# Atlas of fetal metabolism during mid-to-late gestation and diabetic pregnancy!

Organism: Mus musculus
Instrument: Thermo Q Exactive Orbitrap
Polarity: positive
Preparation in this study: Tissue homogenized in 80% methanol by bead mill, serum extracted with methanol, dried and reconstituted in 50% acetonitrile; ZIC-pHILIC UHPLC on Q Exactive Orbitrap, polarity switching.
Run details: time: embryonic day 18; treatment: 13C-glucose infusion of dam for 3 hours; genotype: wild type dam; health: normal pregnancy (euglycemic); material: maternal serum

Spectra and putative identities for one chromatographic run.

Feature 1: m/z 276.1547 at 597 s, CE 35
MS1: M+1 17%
84.0447	13	C4H6NO+
84.0812	62	C5H10N+
129.1020	15	C6H13N2O+
130.0494	16	C5H8NO3+
130.0861	100	C6H12NO2+
147.1125	37	C6H15N2O2+
161.0961	5
167.1172	3	C9H15N2O+
195.1133	4	C10H15N2O2+ (loss of CH7NO3)
233.1902	4
234.1853	31
240.1345	4
271.2580	2
Interpretation: C11H21N3O5, [M+H]+: O=C(CCC(N)C(=O)O)NCCCCC(N)C(=O)O or an isomer (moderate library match). Class: Organic acids and derivatives / Carboxylic acids and derivatives.

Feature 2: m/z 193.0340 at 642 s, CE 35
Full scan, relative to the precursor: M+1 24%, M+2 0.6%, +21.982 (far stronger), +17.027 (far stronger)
68.9978	5	C3HO2+
87.0082	3	C3H3O3+
111.0078	10	C5H3O3+ (loss of CH6O4)
115.0030	6	C4H3O4+ (loss of C2H6O3)
125.8621	1
128.9839	1
129.0181	100	C5H5O4+ (loss of CH2O2 + H2O)
129.0575	2
133.9911	1
139.0024	45
145.9407	1
147.0284	4	C5H7O5+ (loss of CH2O2)
157.0129	32	C6H5O5+ (loss of 2 H2O)
Interpretation: [M+H]+, C6H8O7, O=C(O)CC(O)(CC(=O)O)C(=O)O, Citric acid [level 2]. (Organic acids and derivatives > Carboxylic acids and derivatives)

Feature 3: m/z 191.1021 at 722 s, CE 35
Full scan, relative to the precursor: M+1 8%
57.0705	1
59.0499	7	C3H7O+
84.0812	100	C5H10N+
84.1027	1
127.0865	1
128.0707	7	C6H10NO2+ (loss of CH5NO2)
129.1022	4
130.0862	61	C6H12NO2+ (loss of CH3NO2)
130.1281	1
147.1126	11	C6H15N2O2+ (loss of CO2)
191.1024	2	precursor
Interpretation: Ion formula C7H15N2O4+; adduct and structure open. Likely class: Carboxylic acids and derivatives.
Chance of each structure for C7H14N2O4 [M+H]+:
  6-amino-2-(carboxyamino)hexanoic acid, NCCCCC(NC(=O)O)C(=O)O, p=24%
  Lysine Nz-Carboxylic Acid, NC(CCCCNC(=O)O)C(=O)O, p=13%
  none of these, p=63%

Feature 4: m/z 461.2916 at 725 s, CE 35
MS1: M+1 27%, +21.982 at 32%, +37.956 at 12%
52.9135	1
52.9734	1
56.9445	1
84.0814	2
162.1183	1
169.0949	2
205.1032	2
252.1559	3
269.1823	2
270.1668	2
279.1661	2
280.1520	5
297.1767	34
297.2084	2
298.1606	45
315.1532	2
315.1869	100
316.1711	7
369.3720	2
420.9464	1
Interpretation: Unassigned.

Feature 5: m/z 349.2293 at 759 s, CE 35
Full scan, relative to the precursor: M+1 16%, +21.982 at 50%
60.0564	5
70.0657	3
116.0708	5	C5H10NO2+
130.0976	3
157.1080	1
158.0926	4	C6H12N3O2+
175.0544	1
175.0873	1
175.1187	100	C6H15N4O2+
Interpretation: Ion formula C12H29N8O4+; adduct and structure open. Likely class: Carboxylic acids and derivatives.
